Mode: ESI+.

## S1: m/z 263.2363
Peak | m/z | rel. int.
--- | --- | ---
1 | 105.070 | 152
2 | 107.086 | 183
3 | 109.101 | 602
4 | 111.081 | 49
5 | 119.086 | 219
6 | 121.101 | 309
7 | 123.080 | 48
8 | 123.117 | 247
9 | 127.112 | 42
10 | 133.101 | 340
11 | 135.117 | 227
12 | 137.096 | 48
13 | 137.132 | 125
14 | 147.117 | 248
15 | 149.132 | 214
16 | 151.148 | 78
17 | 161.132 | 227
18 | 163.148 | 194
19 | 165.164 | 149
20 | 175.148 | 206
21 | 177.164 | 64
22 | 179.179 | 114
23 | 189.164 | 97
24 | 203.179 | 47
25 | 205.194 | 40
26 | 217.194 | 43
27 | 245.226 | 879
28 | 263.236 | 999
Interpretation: Unknown. RT = 6.7 min

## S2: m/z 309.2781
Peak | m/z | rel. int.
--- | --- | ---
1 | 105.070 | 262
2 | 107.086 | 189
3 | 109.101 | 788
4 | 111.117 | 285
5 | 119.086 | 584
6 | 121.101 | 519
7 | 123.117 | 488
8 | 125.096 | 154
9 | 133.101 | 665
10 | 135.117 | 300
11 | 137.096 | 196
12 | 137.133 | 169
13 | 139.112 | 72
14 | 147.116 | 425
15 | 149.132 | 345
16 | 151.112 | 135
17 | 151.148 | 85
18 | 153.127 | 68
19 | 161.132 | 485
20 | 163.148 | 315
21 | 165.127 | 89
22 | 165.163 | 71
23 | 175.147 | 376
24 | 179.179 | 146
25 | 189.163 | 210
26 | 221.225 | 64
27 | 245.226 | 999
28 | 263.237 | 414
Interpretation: [M+H]+ of C20H36O2. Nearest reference: FA 18:2 ethyl ester; the fit is partial. Belongs to fatty acid ester. RT = 6.7 min.
Fragment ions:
- m/z 263.237 C18H31O+
- m/z 245.226 C18H29+
- m/z 179.179 C13H23+
- m/z 165.163 C12H21+
- m/z 165.127 C11H17O+
- m/z 163.148 C12H19+
- m/z 161.132 C12H17+
- m/z 153.127 C10H17O+
- m/z 151.148 C11H19+
- m/z 149.132 C11H17+
- m/z 147.116 C11H15+
- m/z 139.112 C9H15O+
- m/z 137.133 C10H17+
- m/z 137.096 C9H13O+
- m/z 135.117 C10H15+
- m/z 133.101 C10H13+
- m/z 125.096 C8H13O+
- m/z 123.117 C9H15+
- m/z 119.086 C9H11+
- m/z 111.117 C8H15+
- m/z 109.101 C8H13+
- m/z 107.086 C8H11+
- m/z 105.070 C8H9+

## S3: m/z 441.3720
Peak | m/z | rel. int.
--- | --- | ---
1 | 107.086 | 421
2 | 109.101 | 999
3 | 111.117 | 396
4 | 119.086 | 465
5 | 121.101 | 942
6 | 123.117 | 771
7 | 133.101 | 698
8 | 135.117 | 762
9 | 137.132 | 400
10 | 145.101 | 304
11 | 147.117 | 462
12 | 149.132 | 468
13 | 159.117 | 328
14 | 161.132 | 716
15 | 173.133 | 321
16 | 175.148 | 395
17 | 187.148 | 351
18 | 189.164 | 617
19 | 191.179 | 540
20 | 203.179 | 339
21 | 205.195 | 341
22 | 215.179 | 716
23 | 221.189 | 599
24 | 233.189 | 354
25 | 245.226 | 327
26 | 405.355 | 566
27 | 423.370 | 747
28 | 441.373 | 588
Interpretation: Formula C30H52O4, ion [M+H-2H2O]+. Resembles Protopanaxatriol (CC(C)=CCCC(C)(O)C1CCC2(C)C1C(O)CC1C3(C)CCC(O)C(C)(C)C3C(O)CC12C) but not peak for peak; possibly an isomer. Class: Lipids and lipid-like molecules > Prenol lipids. RT = 6.9 min.
Fragment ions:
- m/z 441.373 C30H49O2+ precursor
- m/z 245.226 C18H29+
- m/z 215.179 C16H23+
- m/z 205.195 C15H25+
- m/z 203.179 C15H23+
- m/z 191.179 C14H23+
- m/z 189.164 C14H21+
- m/z 187.148 C14H19+
- m/z 175.148 C13H19+
- m/z 173.133 C13H17+
- m/z 161.132 C12H17+
- m/z 159.117 C12H15+
- m/z 149.132 C11H17+
- m/z 147.117 C11H15+
- m/z 145.101 C11H13+
- m/z 137.132 C10H17+
- m/z 135.117 C10H15+
- m/z 133.101 C10H13+
- m/z 123.117 C9H15+
- m/z 119.086 C9H11+
- m/z 109.101 C8H13+
- m/z 107.086 C8H11+

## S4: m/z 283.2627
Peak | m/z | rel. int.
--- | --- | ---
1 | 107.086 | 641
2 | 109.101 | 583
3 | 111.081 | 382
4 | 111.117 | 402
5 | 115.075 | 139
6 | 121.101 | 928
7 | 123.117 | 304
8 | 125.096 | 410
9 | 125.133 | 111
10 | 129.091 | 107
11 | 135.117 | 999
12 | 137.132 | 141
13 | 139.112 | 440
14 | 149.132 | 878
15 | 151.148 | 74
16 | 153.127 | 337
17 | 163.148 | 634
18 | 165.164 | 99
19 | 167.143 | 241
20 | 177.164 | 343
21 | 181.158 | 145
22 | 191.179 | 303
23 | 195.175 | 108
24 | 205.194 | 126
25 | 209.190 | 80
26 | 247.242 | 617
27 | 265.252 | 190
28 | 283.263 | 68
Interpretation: [M+H]+ of C18H34O2. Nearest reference: FA 18:1; the fit is partial. Class: fatty acid. RT = 7.0 min.
Fragment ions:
- m/z 283.263 C18H35O2+ precursor
- m/z 265.252 C18H33O+
- m/z 247.242 C18H31+
- m/z 209.190 C14H25O+
- m/z 205.194 C15H25+
- m/z 195.175 C13H23O+
- m/z 181.158 C12H21O+
- m/z 167.143 C11H19O+
- m/z 165.164 C12H21+
- m/z 153.127 C10H17O+
- m/z 151.148 C11H19+
- m/z 149.132 C11H17+
- m/z 139.112 C9H15O+
- m/z 137.132 C10H17+
- m/z 135.117 C10H15+
- m/z 129.091 C7H13O2+
- m/z 125.133 C9H17+
- m/z 125.096 C8H13O+
- m/z 123.117 C9H15+
- m/z 115.075 C6H11O2+
- m/z 111.117 C8H15+
- m/z 111.081 C7H11O+
- m/z 109.101 C8H13+
- m/z 107.086 C8H11+

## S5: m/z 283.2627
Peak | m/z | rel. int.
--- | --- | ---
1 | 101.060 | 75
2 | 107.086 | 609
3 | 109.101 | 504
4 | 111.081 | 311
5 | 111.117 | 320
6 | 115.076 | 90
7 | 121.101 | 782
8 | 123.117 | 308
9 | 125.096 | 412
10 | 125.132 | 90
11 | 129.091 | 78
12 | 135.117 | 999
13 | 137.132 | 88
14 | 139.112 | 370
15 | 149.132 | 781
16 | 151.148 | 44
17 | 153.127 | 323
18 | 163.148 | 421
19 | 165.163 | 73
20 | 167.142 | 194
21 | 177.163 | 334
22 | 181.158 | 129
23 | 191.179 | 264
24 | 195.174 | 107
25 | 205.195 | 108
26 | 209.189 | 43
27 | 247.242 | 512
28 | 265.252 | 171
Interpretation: Tentative: FA 18:1 (C18H34O2, [M+H]+). Belongs to fatty acid. RT = 7.1 min.
Fragment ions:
- m/z 265.252 C18H33O+
- m/z 247.242 C18H31+
- m/z 209.189 C14H25O+
- m/z 205.195 C15H25+
- m/z 195.174 C13H23O+
- m/z 181.158 C12H21O+
- m/z 167.142 C11H19O+
- m/z 165.163 C12H21+
- m/z 153.127 C10H17O+
- m/z 151.148 C11H19+
- m/z 149.132 C11H17+
- m/z 139.112 C9H15O+
- m/z 137.132 C10H17+
- m/z 135.117 C10H15+
- m/z 129.091 C7H13O2+
- m/z 125.132 C9H17+
- m/z 125.096 C8H13O+
- m/z 123.117 C9H15+
- m/z 115.076 C6H11O2+
- m/z 111.117 C8H15+
- m/z 111.081 C7H11O+
- m/z 109.101 C8H13+
- m/z 107.086 C8H11+

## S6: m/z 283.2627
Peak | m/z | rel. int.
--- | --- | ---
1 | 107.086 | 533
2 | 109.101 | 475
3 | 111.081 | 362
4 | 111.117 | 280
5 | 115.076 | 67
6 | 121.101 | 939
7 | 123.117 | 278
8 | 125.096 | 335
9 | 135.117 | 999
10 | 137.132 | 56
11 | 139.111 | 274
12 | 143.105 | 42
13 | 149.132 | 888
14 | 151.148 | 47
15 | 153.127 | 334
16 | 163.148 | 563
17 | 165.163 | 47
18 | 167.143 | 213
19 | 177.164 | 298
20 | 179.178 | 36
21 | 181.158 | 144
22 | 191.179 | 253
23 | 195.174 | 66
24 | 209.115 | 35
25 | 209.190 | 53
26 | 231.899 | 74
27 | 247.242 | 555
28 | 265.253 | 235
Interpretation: [M+H]+ of C18H34O2. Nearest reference: FA 18:1; the fit is partial. Belongs to fatty acid. RT = 7.2 min.
Fragment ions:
- m/z 265.253 C18H33O+
- m/z 247.242 C18H31+
- m/z 209.190 C14H25O+
- m/z 195.174 C13H23O+
- m/z 181.158 C12H21O+
- m/z 167.143 C11H19O+
- m/z 165.163 C12H21+
- m/z 153.127 C10H17O+
- m/z 151.148 C11H19+
- m/z 149.132 C11H17+
- m/z 139.111 C9H15O+
- m/z 137.132 C10H17+
- m/z 135.117 C10H15+
- m/z 125.096 C8H13O+
- m/z 123.117 C9H15+
- m/z 115.076 C6H11O2+
- m/z 111.117 C8H15+
- m/z 111.081 C7H11O+
- m/z 109.101 C8H13+
- m/z 107.086 C8H11+

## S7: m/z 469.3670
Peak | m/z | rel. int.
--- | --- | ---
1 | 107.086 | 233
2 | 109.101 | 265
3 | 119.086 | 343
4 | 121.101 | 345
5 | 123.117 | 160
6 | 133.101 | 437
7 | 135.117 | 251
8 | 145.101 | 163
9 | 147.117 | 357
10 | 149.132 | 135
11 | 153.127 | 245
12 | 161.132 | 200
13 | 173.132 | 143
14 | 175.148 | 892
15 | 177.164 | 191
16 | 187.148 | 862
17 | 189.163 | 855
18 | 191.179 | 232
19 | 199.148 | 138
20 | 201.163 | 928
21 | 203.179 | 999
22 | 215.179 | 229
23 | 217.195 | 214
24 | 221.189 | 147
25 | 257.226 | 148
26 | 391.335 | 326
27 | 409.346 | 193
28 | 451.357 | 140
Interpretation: C31H48O3, [M+H]+: methyl betulonate or an isomer (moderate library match). C=C(C)C1CCC2(C(=O)OC)CCC3(C)C(CCC4C5(C)CCC(=O)C(C)(C)C5CCC43C)C12. Class: Lipids and lipid-like molecules > Prenol lipids. RT = 7.3 min.
Fragment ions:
- m/z 451.357 C31H47O2+
- m/z 409.346 C29H45O+
- m/z 391.335 C29H43+
- m/z 221.189 C15H25O+
- m/z 215.179 C16H23+
- m/z 203.179 C15H23+
- m/z 201.163 C15H21+
- m/z 199.148 C15H19+
- m/z 191.179 C14H23+
- m/z 189.163 C14H21+
- m/z 187.148 C14H19+
- m/z 177.164 C13H21+
- m/z 175.148 C13H19+
- m/z 173.132 C13H17+
- m/z 161.132 C12H17+
- m/z 149.132 C11H17+
- m/z 147.117 C11H15+
- m/z 145.101 C11H13+
- m/z 135.117 C10H15+
- m/z 133.101 C10H13+
- m/z 123.117 C9H15+
- m/z 119.086 C9H11+
- m/z 109.101 C8H13+
- m/z 107.086 C8H11+

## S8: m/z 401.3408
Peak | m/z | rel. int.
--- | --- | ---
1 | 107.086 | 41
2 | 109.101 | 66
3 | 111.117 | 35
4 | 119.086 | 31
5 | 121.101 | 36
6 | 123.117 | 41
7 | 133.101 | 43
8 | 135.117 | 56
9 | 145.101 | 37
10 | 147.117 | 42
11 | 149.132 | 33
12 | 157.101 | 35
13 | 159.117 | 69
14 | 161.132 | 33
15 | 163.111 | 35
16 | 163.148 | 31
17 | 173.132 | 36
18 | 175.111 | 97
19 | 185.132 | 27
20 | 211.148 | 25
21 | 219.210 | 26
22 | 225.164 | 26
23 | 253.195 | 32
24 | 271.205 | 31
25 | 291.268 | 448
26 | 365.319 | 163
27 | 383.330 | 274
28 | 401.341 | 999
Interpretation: Level 4: C27H44O2 | [M+H]+. RT = 7.3 min.
Fragment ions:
- m/z 401.341 C27H45O2+ precursor
- m/z 383.330 C27H43O+
- m/z 365.319 C27H41+
- m/z 291.268 C20H35O+
- m/z 271.205 C19H27O+
- m/z 219.210 C16H27+
- m/z 211.148 C16H19+
- m/z 185.132 C14H17+
- m/z 175.111 C12H15O+
- m/z 173.132 C13H17+
- m/z 163.148 C12H19+
- m/z 163.111 C11H15O+
- m/z 161.132 C12H17+
- m/z 159.117 C12H15+
- m/z 157.101 C12H13+
- m/z 149.132 C11H17+
- m/z 147.117 C11H15+
- m/z 145.101 C11H13+
- m/z 135.117 C10H15+
- m/z 133.101 C10H13+
- m/z 123.117 C9H15+
- m/z 119.086 C9H11+
- m/z 111.117 C8H15+
- m/z 109.101 C8H13+
- m/z 107.086 C8H11+

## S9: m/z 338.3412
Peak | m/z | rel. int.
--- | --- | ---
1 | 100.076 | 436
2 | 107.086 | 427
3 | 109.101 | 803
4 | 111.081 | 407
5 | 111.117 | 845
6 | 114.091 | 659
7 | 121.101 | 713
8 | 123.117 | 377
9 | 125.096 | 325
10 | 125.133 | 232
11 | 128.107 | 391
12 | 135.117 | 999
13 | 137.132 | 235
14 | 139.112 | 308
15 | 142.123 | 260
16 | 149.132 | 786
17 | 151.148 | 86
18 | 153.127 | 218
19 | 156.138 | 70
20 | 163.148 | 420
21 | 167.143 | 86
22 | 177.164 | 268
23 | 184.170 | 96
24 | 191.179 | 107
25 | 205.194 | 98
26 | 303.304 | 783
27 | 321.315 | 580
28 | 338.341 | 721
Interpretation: [M+H]+ of FA 22:1 amide, C22H43NO; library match, given at the level the spectrum supports. Compound class: fatty acid amide. RT = 7.7 min.
Fragment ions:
- m/z 338.341 C22H44NO+ precursor
- m/z 321.315 C22H41O+
- m/z 303.304 C22H39+
- m/z 184.170 C11H22NO+
- m/z 177.164 C13H21+
- m/z 167.143 C11H19O+
- m/z 163.148 C12H19+
- m/z 156.138 C9H18NO+
- m/z 153.127 C10H17O+
- m/z 149.132 C11H17+
- m/z 142.123 C8H16NO+
- m/z 139.112 C9H15O+
- m/z 137.132 C10H17+
- m/z 135.117 C10H15+
- m/z 128.107 C7H14NO+
- m/z 125.096 C8H13O+
- m/z 123.117 C9H15+
- m/z 114.091 C6H12NO+
- m/z 111.117 C8H15+
- m/z 109.101 C8H13+
- m/z 107.086 C8H11+
- m/z 100.076 C5H10NO+

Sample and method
Organisms in the study include: Homo sapiens, Felis catus
MS platform: qExactive
Method: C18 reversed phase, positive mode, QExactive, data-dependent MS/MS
Extract: 70% methanol swab extract
Title: Fermentation Festival Samples GNPS
